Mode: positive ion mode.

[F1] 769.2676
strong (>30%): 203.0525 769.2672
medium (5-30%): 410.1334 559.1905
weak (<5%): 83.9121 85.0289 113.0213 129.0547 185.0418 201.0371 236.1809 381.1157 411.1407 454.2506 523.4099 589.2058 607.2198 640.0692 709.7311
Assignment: C37H46NaO16+; most likely C37H46O16 as [M+Na]+. No structure assigned. Retention time: 308 s.

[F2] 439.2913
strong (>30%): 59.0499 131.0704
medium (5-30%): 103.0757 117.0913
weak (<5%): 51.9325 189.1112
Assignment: C21H43O9+; most likely C21H42O9 as [M+H]+. No structure assigned. Class: Organooxygen compounds. Retention time: 379 s.
Chance of each structure for C21H42O9 [M+H]+: 0.17 CC(O)COC(C)COC(C)COC(C)COC(C)COC(C)COC(C)C(=O)O (in silico); 0.08 CC(O)COC(C)COC(C)COC(C)COC(C)COC(C)COCCC(=O)O; 0.75 something else

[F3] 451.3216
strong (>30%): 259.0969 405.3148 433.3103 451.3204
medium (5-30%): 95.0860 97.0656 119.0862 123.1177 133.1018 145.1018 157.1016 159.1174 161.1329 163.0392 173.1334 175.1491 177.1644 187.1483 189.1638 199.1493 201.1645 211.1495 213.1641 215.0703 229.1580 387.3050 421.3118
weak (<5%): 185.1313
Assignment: Composition C30H43O3+; not identified further. Retention time: 361 s.
Chance of each structure: 0.30 Dysolenticin B, CC(C)=CC1C=C(C2CCC3(C)C4=CCC5C(C)(C)C(=O)CCC5(C)C4CCC23C)C(=O)O1 as [M+H]+; 0.04 Liquidambaric lactone, CC1(C)CCC23CCC4(C)C5(C)CCC6C(C)(C)C(=O)CCC6(C)C5C5OC5C4(OC2=O)C3C1 as [M+H-H2O]+; 0.66 something else

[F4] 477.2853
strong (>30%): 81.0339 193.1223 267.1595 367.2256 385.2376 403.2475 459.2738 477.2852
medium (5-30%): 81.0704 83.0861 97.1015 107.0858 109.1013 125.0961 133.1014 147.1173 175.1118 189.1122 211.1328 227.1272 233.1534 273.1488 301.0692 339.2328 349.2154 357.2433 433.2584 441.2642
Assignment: Composition C27H41O7+; not identified further. Retention time: 356 s.

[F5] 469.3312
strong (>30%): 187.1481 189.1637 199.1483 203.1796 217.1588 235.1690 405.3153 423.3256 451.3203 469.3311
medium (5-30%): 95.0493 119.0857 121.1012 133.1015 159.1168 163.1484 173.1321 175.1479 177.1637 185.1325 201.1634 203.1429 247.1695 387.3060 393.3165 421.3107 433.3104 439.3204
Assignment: Composition C30H45O4+; not identified further. Class: Prenol lipids. Retention time: 320 s.

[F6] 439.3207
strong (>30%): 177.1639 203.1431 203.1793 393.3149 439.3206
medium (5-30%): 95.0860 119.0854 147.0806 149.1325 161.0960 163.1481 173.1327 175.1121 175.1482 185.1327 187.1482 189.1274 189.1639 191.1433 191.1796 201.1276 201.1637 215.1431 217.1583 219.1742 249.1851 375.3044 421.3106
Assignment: Composition C29H43O3+; not identified further. Possibly an in-source product of F5. Retention time: 324 s.

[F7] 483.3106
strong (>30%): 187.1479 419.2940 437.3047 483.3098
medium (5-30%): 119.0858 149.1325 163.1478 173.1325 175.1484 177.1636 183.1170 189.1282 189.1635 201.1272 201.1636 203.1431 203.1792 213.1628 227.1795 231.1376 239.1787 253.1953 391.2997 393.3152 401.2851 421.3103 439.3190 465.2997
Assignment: Composition C30H43O5+; not identified further. Retention time: 321 s.

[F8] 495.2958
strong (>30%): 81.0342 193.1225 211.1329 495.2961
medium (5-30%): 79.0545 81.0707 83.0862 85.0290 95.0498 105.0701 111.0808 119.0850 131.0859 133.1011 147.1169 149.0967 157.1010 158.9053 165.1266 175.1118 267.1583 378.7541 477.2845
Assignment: Ion formula probably C27H43O8+. Retention time: 356 s.

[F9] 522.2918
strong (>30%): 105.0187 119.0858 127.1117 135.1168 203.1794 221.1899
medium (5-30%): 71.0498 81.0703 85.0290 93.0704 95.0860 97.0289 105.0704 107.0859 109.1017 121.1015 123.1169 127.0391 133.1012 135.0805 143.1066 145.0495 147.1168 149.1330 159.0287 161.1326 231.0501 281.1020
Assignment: C24H44NO11+; most likely C24H40O11 as [M+NH4]+. No structure assigned. Retention time: 332 s.

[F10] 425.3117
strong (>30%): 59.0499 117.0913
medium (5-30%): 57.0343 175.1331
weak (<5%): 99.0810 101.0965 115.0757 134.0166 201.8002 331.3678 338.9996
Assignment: Putatively PPG (7) (C21H44O8, [M+H]+): C(OC(C)COC(C)COC(C)CO)C(C)OCC(C)OCC(C)OCC(C)O. Class: Organic oxygen compounds > Organooxygen compounds. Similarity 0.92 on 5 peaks. Retention time: 375 s.

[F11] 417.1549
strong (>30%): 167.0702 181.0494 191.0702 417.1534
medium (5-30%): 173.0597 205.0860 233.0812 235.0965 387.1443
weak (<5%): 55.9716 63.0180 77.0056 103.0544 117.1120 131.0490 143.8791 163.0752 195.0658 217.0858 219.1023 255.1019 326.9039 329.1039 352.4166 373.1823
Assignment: Composition C22H25O8+; not identified further. Class: Furanoid lignans. Retention time: 313 s.

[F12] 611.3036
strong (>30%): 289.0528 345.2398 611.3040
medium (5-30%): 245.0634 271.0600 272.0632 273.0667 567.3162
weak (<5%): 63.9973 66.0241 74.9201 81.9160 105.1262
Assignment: C29H48NaO12+; most likely C29H48O12 as [M+Na]+. No structure assigned. Class: Prenol lipids. Retention time: 346 s.

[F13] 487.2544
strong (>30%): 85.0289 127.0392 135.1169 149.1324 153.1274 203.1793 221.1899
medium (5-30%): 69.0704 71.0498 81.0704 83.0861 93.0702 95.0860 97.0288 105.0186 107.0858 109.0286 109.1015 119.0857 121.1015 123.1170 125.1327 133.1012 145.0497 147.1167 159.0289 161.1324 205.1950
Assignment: Composition C24H39O10+; not identified further. Retention time: 331 s.

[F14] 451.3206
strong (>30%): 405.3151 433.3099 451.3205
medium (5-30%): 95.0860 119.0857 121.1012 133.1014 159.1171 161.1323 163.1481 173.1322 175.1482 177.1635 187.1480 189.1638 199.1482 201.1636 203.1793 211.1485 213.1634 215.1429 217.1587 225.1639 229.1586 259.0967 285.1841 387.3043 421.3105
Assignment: Formula C30H42O3, ion [M+H]+. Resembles Dysolenticin B (CC(C)=CC1C=C(C2CCC3(C)C4=CCC5C(C)(C)C(=O)CCC5(C)C4CCC23C)C(=O)O1) but not peak for peak; possibly an isomer. Retention time: 320 s.

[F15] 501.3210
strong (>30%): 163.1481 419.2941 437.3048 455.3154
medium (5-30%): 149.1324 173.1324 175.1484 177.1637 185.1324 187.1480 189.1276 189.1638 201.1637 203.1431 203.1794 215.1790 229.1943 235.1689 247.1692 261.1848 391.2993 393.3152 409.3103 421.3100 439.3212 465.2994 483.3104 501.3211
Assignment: Composition C30H45O6+; not identified further. Retention time: 321 s.

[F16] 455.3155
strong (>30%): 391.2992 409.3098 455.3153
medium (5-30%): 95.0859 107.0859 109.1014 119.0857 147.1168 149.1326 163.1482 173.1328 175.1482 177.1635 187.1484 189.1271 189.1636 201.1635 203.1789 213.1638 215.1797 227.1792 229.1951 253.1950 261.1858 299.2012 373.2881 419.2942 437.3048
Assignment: Composition C29H43O4+; not identified further. Retention time: 329 s.

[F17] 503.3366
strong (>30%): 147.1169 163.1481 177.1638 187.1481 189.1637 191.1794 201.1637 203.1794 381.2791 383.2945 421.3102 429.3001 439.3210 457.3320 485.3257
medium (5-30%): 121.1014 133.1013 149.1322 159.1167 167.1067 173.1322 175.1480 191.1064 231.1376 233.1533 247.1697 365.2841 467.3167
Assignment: Composition C30H47O6+; not identified further. Retention time: 307 s.

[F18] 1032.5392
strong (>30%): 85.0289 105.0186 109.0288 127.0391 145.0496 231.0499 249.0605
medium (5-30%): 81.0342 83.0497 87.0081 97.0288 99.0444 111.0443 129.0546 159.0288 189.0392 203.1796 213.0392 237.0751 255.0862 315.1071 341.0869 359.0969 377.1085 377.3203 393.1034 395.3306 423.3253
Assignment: C50H82NO21+; most likely C50H78O21 as [M+NH4]+. No structure assigned. Class: Prenol lipids. Retention time: 353 s.
Chance of each structure for C50H78O21 [M+NH4]+: 0.15 CC1OC(OC2C(COC(=O)CC(=O)O)OC(OCC3OC(OC(=O)C45CCC(C)(O)CC4C4=CCC6C7(C)CCC(O)C(C)(C)C7CCC6(C)C4(C)CC5)C(O)C(O)C3O)C(O)C2O)C(O)C(O)C1O (in silico); 0.85 something else

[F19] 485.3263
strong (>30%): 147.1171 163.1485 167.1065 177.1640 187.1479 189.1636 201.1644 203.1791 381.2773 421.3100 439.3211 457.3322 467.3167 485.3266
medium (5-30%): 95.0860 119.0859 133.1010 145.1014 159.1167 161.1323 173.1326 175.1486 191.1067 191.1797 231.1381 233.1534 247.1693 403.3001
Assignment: Composition C30H45O5+; not identified further. Class: Prenol lipids. May be an in-source fragment of F17. Retention time: 307 s.

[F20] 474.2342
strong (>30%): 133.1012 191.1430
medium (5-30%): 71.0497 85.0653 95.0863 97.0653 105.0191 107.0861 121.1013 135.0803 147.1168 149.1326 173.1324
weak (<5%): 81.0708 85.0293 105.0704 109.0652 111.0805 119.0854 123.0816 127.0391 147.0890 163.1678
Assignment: C22H36NO10+; most likely C22H32O10 as [M+NH4]+. No structure assigned. Retention time: 338 s.

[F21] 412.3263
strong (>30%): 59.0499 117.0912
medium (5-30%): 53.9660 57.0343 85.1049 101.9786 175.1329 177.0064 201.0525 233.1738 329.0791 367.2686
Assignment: C20H46NO7+; most likely C20H42O7 as [M+NH4]+. No structure assigned. Class: Organooxygen compounds. Retention time: 345 s.
Chance of each structure for C20H42O7 [M+NH4]+: 0.24 CCOC(C)COC(C)COC(C)COC(C)COC(C)COC(C)CO; 0.20 CCOCC(C)OCC(C)OCC(C)OCC(C)OCC(C)OCC(C)O; 0.56 something else

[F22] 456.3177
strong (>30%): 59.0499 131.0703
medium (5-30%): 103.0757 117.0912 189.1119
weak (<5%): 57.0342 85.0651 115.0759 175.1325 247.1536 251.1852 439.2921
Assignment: C21H46NO9+; most likely C21H42O9 as [M+NH4]+. No structure assigned. Class: Organooxygen compounds. Retention time: 379 s.
Chance of each structure for C21H42O9 [M+NH4]+: 0.15 CC(O)COC(C)COC(C)COC(C)COC(C)COC(C)COC(C)C(=O)O (in silico); 0.05 CC(O)COC(C)COC(C)COC(C)COC(C)COC(C)COCCC(=O)O; 0.80 something else

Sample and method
Organism or sample type: Holmskioldia sanguinea
Instrument: Orbitrap Fusion
Study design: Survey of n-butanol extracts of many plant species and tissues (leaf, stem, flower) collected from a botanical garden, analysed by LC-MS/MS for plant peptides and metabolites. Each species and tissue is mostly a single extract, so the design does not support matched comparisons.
Setting: botanical garden, adult live plants
Material: leaf
Data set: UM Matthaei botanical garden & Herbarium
